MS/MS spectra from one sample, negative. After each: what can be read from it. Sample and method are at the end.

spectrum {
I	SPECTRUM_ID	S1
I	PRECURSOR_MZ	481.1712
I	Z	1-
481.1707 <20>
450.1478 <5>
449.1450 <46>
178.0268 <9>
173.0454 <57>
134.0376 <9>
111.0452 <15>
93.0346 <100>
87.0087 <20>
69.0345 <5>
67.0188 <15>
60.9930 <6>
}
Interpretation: Likely formula C23H30O11 ([M-H]-, ion C23H29O11-). Class: Organooxygen compounds. Collision energy 27.5.
Peak assignments: 481.1707 C23H29O11- precursor; 449.1450 C22H25O10-; 173.0454 C7H9O5-; 111.0452 C6H7O2-; 93.0346 C6H5O-; 87.0087 C3H3O3-; 69.0345 C4H5O-; 67.0188 C4H3O-; 60.9930 CHO3-

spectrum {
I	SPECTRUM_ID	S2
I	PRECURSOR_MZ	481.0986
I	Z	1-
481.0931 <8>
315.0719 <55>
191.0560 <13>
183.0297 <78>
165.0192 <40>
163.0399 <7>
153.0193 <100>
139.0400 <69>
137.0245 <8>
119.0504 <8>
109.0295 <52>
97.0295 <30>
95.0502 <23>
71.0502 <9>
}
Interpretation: The ion is C21H21O13-. Collision energy 27.5.
Peak assignments: 315.0719 C13H15O9-; 191.0560 C7H11O6-; 183.0297 C8H7O5-; 165.0192 C8H5O4-; 163.0399 C9H7O3-; 153.0193 C7H5O4-; 139.0400 C7H7O3-; 137.0245 C7H5O3-; 119.0504 C8H7O-; 109.0295 C6H5O2-; 97.0295 C5H5O2-; 95.0502 C6H7O-; 71.0502 C4H7O-

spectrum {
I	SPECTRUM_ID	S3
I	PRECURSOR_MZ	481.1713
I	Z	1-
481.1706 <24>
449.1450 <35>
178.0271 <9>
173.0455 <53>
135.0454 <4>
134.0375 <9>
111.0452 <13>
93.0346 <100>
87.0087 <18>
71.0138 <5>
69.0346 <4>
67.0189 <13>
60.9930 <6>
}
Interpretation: Likely formula C23H30O11 ([M-H]-, ion C23H29O11-). Class: Organooxygen compounds. Collision energy 27.5.
Peak assignments: 481.1706 C23H29O11- precursor; 449.1450 C22H25O10-; 173.0455 C7H9O5-; 135.0454 C8H7O2-; 111.0452 C6H7O2-; 93.0346 C6H5O-; 87.0087 C3H3O3-; 71.0138 C3H3O2-; 69.0346 C4H5O-; 67.0189 C4H3O-; 60.9930 CHO3-

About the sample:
Study organism: Nyssa sinensis
Instrument: Q Exactive
Data set: Reference metabolome of Nyssa sinensis, several tissues, redundant spectra removed
